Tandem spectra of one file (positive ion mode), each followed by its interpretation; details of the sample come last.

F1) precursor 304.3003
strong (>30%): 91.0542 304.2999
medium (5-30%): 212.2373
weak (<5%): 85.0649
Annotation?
Ion formula C21H38N+; adduct and structure open. Likely class: Benzene and substituted derivatives. RT 614 s.
Fragment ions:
91.0542: C7H7+
212.2373: C14H30N+ (loss of C7H8)
304.2999: C21H38N+ precursor

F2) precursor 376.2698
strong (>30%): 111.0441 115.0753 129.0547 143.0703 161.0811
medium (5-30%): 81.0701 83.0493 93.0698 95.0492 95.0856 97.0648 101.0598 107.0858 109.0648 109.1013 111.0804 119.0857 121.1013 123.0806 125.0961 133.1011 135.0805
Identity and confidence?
Ion C19H38NO6+, likely [M+NH4]+ of C19H34O6; structure open. Likely class: Fatty Acyls. RT 614 s.
Fragment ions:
81.0701: C6H9+
83.0493: C5H7O+
93.0698: C7H9+
95.0492: C6H7O+
95.0856: C7H11+
97.0648: C6H9O+
101.0598: C5H9O2+
107.0858: C8H11+
109.0648: C7H9O+
109.1013: C8H13+
111.0441: C6H7O2+
111.0804: C7H11O+
115.0753: C6H11O2+
119.0857: C9H11+
129.0547: C6H9O3+
143.0703: C7H11O3+
161.0811: C7H13O4+

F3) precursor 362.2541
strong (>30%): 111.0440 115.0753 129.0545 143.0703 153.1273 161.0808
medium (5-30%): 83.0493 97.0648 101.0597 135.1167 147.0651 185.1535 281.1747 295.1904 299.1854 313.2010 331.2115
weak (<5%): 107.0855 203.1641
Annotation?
Ion formula C18H36NO6+; adduct and structure open. Likely class: Fatty Acyls. RT 626 s.
Fragment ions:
83.0493: C5H7O+
97.0648: C6H9O+
101.0597: C5H9O2+
111.0440: C6H7O2+
115.0753: C6H11O2+
129.0545: C6H9O3+
135.1167: C10H15+
143.0703: C7H11O3+
147.0651: C6H11O4+
153.1273: C10H17O+
161.0808: C7H13O4+
185.1535: C11H21O2+
203.1641: C11H23O3+
281.1747: C16H25O4+ (loss of C2H11NO2)
295.1904: C17H27O4+ (loss of CH9NO2)
299.1854: C16H27O5+ (loss of C2H9NO)
313.2010: C17H29O5+ (loss of CH7NO)
331.2115: C17H31O6+ (loss of CH5N)

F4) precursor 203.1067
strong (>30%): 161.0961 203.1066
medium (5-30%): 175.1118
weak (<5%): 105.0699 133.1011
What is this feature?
Ion formula C13H15O2+; adduct and structure open. RT 623 s.
Fragment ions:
105.0699: C8H9+ (loss of C5H6O2)
161.0961: C11H13O+ (loss of C2H2O)
175.1118: C12H15O+ (loss of CO)
203.1066: C13H15O2+ precursor

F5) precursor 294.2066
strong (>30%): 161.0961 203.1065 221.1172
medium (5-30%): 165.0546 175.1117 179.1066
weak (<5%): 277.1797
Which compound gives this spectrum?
Ion formula C17H28NO3+; adduct and structure open. Likely class: Benzene and substituted derivatives. RT 623 s.
Fragment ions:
161.0961: C11H13O+
165.0546: C9H9O3+
175.1117: C12H15O+
179.1066: C11H15O2+
221.1172: C13H17O3+ (loss of C4H11N)

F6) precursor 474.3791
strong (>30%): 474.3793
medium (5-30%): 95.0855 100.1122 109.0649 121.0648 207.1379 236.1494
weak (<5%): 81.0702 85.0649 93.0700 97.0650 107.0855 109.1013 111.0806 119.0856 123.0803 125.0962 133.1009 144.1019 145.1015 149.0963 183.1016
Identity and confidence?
Level 3: LDGTS 16:0 | C26H51NO6 | [M+H]+. RT 625 s.
Fragment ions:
81.0702: C6H9+
85.0649: C5H9O+
93.0700: C7H9+
95.0855: C7H11+
97.0650: C6H9O+
100.1122: C6H14N+
107.0855: C8H11+
109.0649: C7H9O+
109.1013: C8H13+
111.0806: C7H11O+
119.0856: C9H11+
121.0648: C8H9O+
144.1019: C7H14NO2+
145.1015: C11H13+
183.1016: C10H15O3+
207.1379: C13H19O2+
236.1494: C10H22NO5+
474.3793: C26H52NO6+ precursor

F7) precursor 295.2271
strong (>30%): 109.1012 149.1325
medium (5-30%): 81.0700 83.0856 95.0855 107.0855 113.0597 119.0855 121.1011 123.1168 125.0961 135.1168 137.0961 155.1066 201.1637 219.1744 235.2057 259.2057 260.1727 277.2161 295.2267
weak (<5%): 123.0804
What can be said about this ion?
Ion formula C18H31O3+; adduct and structure open. RT 607 s.
Fragment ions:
81.0700: C6H9+
83.0856: C6H11+
95.0855: C7H11+
107.0855: C8H11+
109.1012: C8H13+
113.0597: C6H9O2+
119.0855: C9H11+
123.1168: C9H15+
135.1168: C10H15+
137.0961: C9H13O+
149.1325: C11H17+
155.1066: C9H15O2+
201.1637: C15H21+ (loss of C3H10O3)
219.1744: C15H23O+ (loss of C3H8O2)
235.2057: C16H27O+ (loss of C2H4O2)
259.2057: C18H27O+ (loss of 2 H2O)
277.2161: C18H29O2+ (loss of H2O)
295.2267: C18H31O3+ precursor

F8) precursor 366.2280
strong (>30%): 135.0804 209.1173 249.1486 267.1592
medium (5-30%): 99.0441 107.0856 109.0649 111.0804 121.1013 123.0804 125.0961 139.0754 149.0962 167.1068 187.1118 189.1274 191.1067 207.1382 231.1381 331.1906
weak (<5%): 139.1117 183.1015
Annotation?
Ion formula C20H32NO5+; adduct and structure open. RT 603 s.
Fragment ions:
99.0441: C5H7O2+
107.0856: C8H11+
109.0649: C7H9O+
111.0804: C7H11O+
139.0754: C8H11O2+
139.1117: C9H15O+
167.1068: C10H15O2+
183.1015: C10H15O3+
187.1118: C13H15O+
189.1274: C13H17O+
191.1067: C12H15O2+
207.1382: C13H19O2+
209.1173: C12H17O3+
231.1381: C15H19O2+
249.1486: C15H21O3+
267.1592: C15H23O4+ (loss of C5H9NO)
331.1906: C20H27O4+ (loss of H2O + NH3)

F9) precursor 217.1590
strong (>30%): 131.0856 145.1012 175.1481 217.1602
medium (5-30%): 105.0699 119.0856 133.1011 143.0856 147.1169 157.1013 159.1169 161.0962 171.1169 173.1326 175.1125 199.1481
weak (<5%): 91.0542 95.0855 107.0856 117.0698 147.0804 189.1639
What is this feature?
Ion formula C15H21O+; adduct and structure open. RT 615 s.
Fragment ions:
95.0855: C7H11+
105.0699: C8H9+
107.0856: C8H11+
117.0698: C9H9+
119.0856: C9H11+ (loss of C6H10O)
131.0856: C10H11+ (loss of C5H10O)
143.0856: C11H11+ (loss of C4H10O)
145.1012: C11H13+ (loss of C4H8O)
147.1169: C11H15+ (loss of C4H6O)
157.1013: C12H13+ (loss of C3H8O)
159.1169: C12H15+ (loss of C3H6O)
161.0962: C11H13O+ (loss of C4H8)
171.1169: C13H15+ (loss of C2H6O)
173.1326: C13H17+ (loss of C2H4O)
175.1125: C12H15O+ (loss of C3H6)
175.1481: C13H19+ (loss of C2H2O)
199.1481: C15H19+ (loss of H2O)
217.1602: C15H21O+ precursor

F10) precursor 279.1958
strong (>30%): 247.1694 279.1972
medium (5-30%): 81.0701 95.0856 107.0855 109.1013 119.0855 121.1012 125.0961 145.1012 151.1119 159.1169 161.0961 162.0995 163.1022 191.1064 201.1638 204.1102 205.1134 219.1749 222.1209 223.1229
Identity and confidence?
Ion formula C17H27O3+; adduct and structure open. RT 622 s.
Fragment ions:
81.0701: C6H9+
95.0856: C7H11+
107.0855: C8H11+
109.1013: C8H13+
119.0855: C9H11+
145.1012: C11H13+
151.1119: C10H15O+
159.1169: C12H15+
161.0961: C11H13O+
191.1064: C12H15O2+ (loss of C5H12O)
201.1638: C15H21+ (loss of C2H6O3)
219.1749: C15H23O+ (loss of C2H4O2)
247.1694: C16H23O2+ (loss of CH4O)
279.1972: C17H27O3+ precursor

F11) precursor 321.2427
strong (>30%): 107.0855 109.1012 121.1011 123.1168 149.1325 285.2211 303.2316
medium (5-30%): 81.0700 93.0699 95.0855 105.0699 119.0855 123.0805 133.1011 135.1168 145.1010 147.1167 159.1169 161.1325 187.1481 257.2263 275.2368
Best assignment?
Ion C20H33O3+, likely [M+H]+ of C20H32O3; structure open. Likely class: Prenol lipids. RT 616 s.
Fragment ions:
81.0700: C6H9+
93.0699: C7H9+
95.0855: C7H11+
105.0699: C8H9+
107.0855: C8H11+
109.1012: C8H13+
119.0855: C9H11+
123.1168: C9H15+
135.1168: C10H15+
145.1010: C11H13+
147.1167: C11H15+
149.1325: C11H17+
159.1169: C12H15+
161.1325: C12H17+
187.1481: C14H19+
257.2263: C19H29+ (loss of CH2O2 + H2O)
275.2368: C19H31O+ (loss of CH2O2)
285.2211: C20H29O+ (loss of 2 H2O)
303.2316: C20H31O2+ (loss of H2O)

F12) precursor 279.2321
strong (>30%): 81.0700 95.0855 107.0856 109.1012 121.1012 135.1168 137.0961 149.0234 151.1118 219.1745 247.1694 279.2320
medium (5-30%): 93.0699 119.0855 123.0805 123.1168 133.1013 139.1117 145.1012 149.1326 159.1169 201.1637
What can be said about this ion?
Ion formula C18H31O2+; adduct and structure open. RT 616 s.
Fragment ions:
81.0700: C6H9+
93.0699: C7H9+
95.0855: C7H11+
107.0856: C8H11+
109.1012: C8H13+
119.0855: C9H11+
123.1168: C9H15+
135.1168: C10H15+
137.0961: C9H13O+
139.1117: C9H15O+
145.1012: C11H13+
149.1326: C11H17+
151.1118: C10H15O+
201.1637: C15H21+ (loss of C3H10O2)
219.1745: C15H23O+ (loss of C3H8O)
279.2320: C18H31O2+ precursor

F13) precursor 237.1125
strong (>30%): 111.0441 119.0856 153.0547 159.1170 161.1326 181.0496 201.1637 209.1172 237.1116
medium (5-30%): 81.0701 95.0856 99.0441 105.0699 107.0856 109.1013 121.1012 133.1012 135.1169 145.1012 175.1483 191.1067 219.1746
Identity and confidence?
Ion formula C13H17O4+; adduct and structure open. RT 605 s.
Fragment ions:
81.0701: C6H9+
95.0856: C7H11+
99.0441: C5H7O2+
105.0699: C8H9+
107.0856: C8H11+
109.1013: C8H13+
111.0441: C6H7O2+
119.0856: C9H11+
135.1169: C10H15+
145.1012: C11H13+ (loss of C2H4O4)
153.0547: C8H9O3+ (loss of C5H8O)
159.1170: C12H15+ (loss of CH2O4)
181.0496: C9H9O4+ (loss of C4H8)
191.1067: C12H15O2+ (loss of CH2O2)
209.1172: C12H17O3+ (loss of CO)
237.1116: C13H17O4+ precursor

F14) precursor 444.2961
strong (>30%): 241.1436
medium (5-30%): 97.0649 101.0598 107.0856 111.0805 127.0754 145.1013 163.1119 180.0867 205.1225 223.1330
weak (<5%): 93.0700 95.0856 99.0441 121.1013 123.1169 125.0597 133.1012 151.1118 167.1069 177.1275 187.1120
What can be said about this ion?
Ion C23H42NO7+, likely [M+NH4]+ of C23H38O7; structure open. RT 617 s.
Fragment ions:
93.0700: C7H9+
97.0649: C6H9O+
99.0441: C5H7O2+
101.0598: C5H9O2+
107.0856: C8H11+
111.0805: C7H11O+
123.1169: C9H15+
127.0754: C7H11O2+
145.1013: C11H13+
151.1118: C10H15O+
163.1119: C11H15O+
177.1275: C12H17O+
180.0867: C6H14NO5+
187.1120: C13H15O+
205.1225: C13H17O2+
223.1330: C13H19O3+
241.1436: C13H21O4+

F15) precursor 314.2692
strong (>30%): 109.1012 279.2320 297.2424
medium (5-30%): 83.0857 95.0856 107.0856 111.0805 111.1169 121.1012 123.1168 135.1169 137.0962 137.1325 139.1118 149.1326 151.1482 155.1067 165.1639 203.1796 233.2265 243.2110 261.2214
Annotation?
Ion formula C18H36NO3+; adduct and structure open. RT 617 s.
Fragment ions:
83.0857: C6H11+
95.0856: C7H11+
107.0856: C8H11+
109.1012: C8H13+
111.0805: C7H11O+
111.1169: C8H15+
123.1168: C9H15+
135.1169: C10H15+
137.0962: C9H13O+
137.1325: C10H17+
139.1118: C9H15O+
149.1326: C11H17+
151.1482: C11H19+
155.1067: C9H15O2+
165.1639: C12H21+
203.1796: C15H23+
233.2265: C17H29+ (loss of CH7NO3)
243.2110: C18H27+ (loss of H9NO3)
261.2214: C18H29O+ (loss of 2 H2O + NH3)
279.2320: C18H31O2+ (loss of H2O + NH3)
297.2424: C18H33O3+ (loss of NH3)

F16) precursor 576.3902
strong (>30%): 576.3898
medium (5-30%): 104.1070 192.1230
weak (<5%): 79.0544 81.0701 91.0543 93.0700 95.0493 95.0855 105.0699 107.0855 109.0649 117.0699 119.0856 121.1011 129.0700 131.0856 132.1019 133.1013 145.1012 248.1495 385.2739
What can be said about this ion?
Ion formula C33H54NO7+; adduct and structure open. RT 621 s.
Fragment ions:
79.0544: C6H7+
81.0701: C6H9+
91.0543: C7H7+
93.0700: C7H9+
95.0493: C6H7O+
95.0855: C7H11+
104.1070: C5H14NO+
105.0699: C8H9+
107.0855: C8H11+
109.0649: C7H9O+
117.0699: C9H9+
119.0856: C9H11+
129.0700: C10H9+
131.0856: C10H11+
132.1019: C6H14NO2+
145.1012: C11H13+
192.1230: C8H18NO4+
248.1495: C11H22NO5+
385.2739: C25H37O3+
576.3898: C33H54NO7+ precursor

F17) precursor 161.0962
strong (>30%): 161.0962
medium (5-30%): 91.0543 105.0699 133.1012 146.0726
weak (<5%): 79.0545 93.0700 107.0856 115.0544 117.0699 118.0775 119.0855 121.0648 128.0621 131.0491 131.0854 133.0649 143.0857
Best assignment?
Level 3: related to the [M+H]+ ion of 4-Phenyl-3-buten-2-one, CC(=O)C=Cc1ccccc1, with +CH2 (+14.0157 Da). Likely C11H12O, observed as [M+H]+. Suggests one more CH2 (methylated form or homolog). Treat the relationship as a lead only. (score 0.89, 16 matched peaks). RT 624 s.
Fragment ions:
79.0545: C6H7+ (loss of C5H6O)
91.0543: C7H7+ (loss of C4H6O)
93.0700: C7H9+ (loss of C4H4O)
105.0699: C8H9+ (loss of C3H4O)
107.0856: C8H11+ (loss of C3H2O)
115.0544: C9H7+ (loss of C2H6O)
117.0699: C9H9+ (loss of C2H4O)
119.0855: C9H11+ (loss of C2H2O)
121.0648: C8H9O+ (loss of C3H4)
131.0491: C9H7O+ (loss of C2H6)
131.0854: C10H11+ (loss of CH2O)
143.0857: C11H11+ (loss of H2O)
146.0726: C10H10O+•
161.0962: C11H13O+ precursor

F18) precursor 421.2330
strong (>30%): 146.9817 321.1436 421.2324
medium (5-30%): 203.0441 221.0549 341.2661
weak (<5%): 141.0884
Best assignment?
Ion C18H39NaO7P+, likely [M+Na]+ of C18H39O7P; structure open. Likely class: Organic phosphoric acids and derivatives. RT 626 s.
Fragment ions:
141.0884: C6H14NaO2+
146.9817: C2H5NaO4P+
203.0441: C6H13NaO4P+
221.0549: C6H15NaO5P+
321.1436: C12H27NaO6P+
341.2661: C18H38NaO4+ (loss of HPO3)
421.2324: C18H39NaO7P+ precursor
Chance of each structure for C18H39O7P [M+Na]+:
0.17 Tri(butoxyethyl)phosphate, CCCCOCCOP(=O)(OCCOCCCC)OCCOCCCC
0.83 other

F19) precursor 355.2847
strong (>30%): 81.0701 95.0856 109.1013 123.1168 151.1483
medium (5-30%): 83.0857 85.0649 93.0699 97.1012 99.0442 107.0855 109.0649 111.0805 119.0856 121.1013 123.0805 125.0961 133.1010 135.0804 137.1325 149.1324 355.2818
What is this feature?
Ion C21H39O4+, likely [M+H]+ of C21H38O4; structure open. RT 626 s.
Fragment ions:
81.0701: C6H9+
83.0857: C6H11+
85.0649: C5H9O+
93.0699: C7H9+
95.0856: C7H11+
97.1012: C7H13+
99.0442: C5H7O2+
107.0855: C8H11+
109.0649: C7H9O+
109.1013: C8H13+
111.0805: C7H11O+
119.0856: C9H11+
123.1168: C9H15+
137.1325: C10H17+
149.1324: C11H17+
151.1483: C11H19+
355.2818: C21H39O4+ precursor

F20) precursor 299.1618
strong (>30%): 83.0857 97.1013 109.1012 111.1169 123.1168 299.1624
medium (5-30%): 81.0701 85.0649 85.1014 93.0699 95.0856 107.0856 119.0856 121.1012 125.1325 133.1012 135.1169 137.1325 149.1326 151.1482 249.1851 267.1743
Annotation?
Ion C17H24NaO3+, likely [M+Na]+ of C17H24O3; structure open. RT 624 s.
Fragment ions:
81.0701: C6H9+
83.0857: C6H11+
85.0649: C5H9O+
85.1014: C6H13+
93.0699: C7H9+
95.0856: C7H11+
97.1013: C7H13+
107.0856: C8H11+
109.1012: C8H13+
111.1169: C8H15+
119.0856: C9H11+
123.1168: C9H15+
125.1325: C9H17+
135.1169: C10H15+
137.1325: C10H17+
149.1326: C11H17+
151.1482: C11H19+
299.1624: C17H24NaO3+ precursor

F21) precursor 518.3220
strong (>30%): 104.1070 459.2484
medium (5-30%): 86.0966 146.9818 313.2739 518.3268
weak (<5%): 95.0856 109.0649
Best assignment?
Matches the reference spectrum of LPC 16:0: C24H50NO7P, ion [M+Na]+. Belongs to lysophosphatidylcholine. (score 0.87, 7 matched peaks). RT 615 s.
Fragment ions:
86.0966: C5H12N+
95.0856: C7H11+
104.1070: C5H14NO+
146.9818: C2H5NaO4P+
313.2739: C19H37O3+
459.2484: C21H41NaO7P+ (loss of C3H9N)
518.3268: C24H50NNaO7P+ precursor

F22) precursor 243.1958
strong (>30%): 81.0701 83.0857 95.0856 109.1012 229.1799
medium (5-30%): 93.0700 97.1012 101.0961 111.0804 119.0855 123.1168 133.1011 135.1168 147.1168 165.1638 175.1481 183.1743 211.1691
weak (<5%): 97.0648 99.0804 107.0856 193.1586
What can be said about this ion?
Ion C14H27O3+, likely [M+H]+ of C14H26O3; structure open. RT 615 s.
Fragment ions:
81.0701: C6H9+
83.0857: C6H11+
93.0700: C7H9+
95.0856: C7H11+
97.0648: C6H9O+
97.1012: C7H13+
99.0804: C6H11O+
101.0961: C6H13O+
107.0856: C8H11+
109.1012: C8H13+
111.0804: C7H11O+
119.0855: C9H11+
123.1168: C9H15+
147.1168: C11H15+ (loss of C3H12O3)
165.1638: C12H21+ (loss of C2H6O3)
175.1481: C13H19+ (loss of CH8O3)
183.1743: C12H23O+ (loss of C2H4O2)
193.1586: C13H21O+ (loss of CH6O2)
211.1691: C13H23O2+ (loss of CH4O)
229.1799: C13H25O3+ (loss of CH2)
Chance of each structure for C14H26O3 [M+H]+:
0.14 methyl 11-oxotridecanoate, CCC(=O)CCCCCCCCCC(=O)OC
0.86 other

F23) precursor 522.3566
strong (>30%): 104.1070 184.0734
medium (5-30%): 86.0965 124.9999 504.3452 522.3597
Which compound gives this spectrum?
Lipid: LPC 18:1 (C26H52NO7P, [M+H]+). RT 622 s.
Fragment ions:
86.0965: C5H12N+
104.1070: C5H14NO+
124.9999: C2H6O4P+
184.0734: C5H15NO4P+
504.3452: C26H51NO6P+ (loss of H2O)
522.3597: C26H53NO7P+ precursor

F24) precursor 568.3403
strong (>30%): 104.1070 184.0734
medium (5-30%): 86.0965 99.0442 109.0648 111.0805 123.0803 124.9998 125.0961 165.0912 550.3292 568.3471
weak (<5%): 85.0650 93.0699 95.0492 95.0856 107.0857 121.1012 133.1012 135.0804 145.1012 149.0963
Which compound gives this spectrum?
Lipid: LPC 22:6 (C30H50NO7P, [M+H]+). RT 603 s.
Fragment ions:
85.0650: C5H9O+
86.0965: C5H12N+
93.0699: C7H9+
95.0492: C6H7O+
95.0856: C7H11+
99.0442: C5H7O2+
104.1070: C5H14NO+
107.0857: C8H11+
109.0648: C7H9O+
111.0805: C7H11O+
124.9998: C2H6O4P+
165.0912: C10H13O2+
184.0734: C5H15NO4P+
550.3292: C30H49NO6P+ (loss of H2O)

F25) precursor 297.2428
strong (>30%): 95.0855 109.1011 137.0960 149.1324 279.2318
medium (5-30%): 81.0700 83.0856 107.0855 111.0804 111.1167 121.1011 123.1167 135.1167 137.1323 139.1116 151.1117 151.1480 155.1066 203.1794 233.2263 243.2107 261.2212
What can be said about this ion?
Ion formula C18H33O3+; adduct and structure open. RT 615 s.
Fragment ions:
81.0700: C6H9+
83.0856: C6H11+
95.0855: C7H11+
107.0855: C8H11+
109.1011: C8H13+
111.0804: C7H11O+
111.1167: C8H15+
123.1167: C9H15+
135.1167: C10H15+
137.0960: C9H13O+
137.1323: C10H17+
139.1116: C9H15O+
149.1324: C11H17+
151.1117: C10H15O+
151.1480: C11H19+
155.1066: C9H15O2+
203.1794: C15H23+ (loss of C3H10O3)
233.2263: C17H29+ (loss of CH2O2 + H2O)
243.2107: C18H27+ (loss of 3 H2O)
261.2212: C18H29O+ (loss of 2 H2O)
279.2318: C18H31O2+ (loss of H2O)

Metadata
Source given for the study: environmental samples
MS platform: Q Exactive
Study design: Non-targeted metabolomics of dissolved organic matter extracted from seawater of a Patagonian fjord. Samples were taken at several stations and depths.
Preparation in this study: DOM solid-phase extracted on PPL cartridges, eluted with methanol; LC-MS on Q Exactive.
Extract: PPL solid-phase extraction, methanol
Setting: water depth 10 m
Material: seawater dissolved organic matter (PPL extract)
Data set: DOM - Patagonia Fjord
Tags: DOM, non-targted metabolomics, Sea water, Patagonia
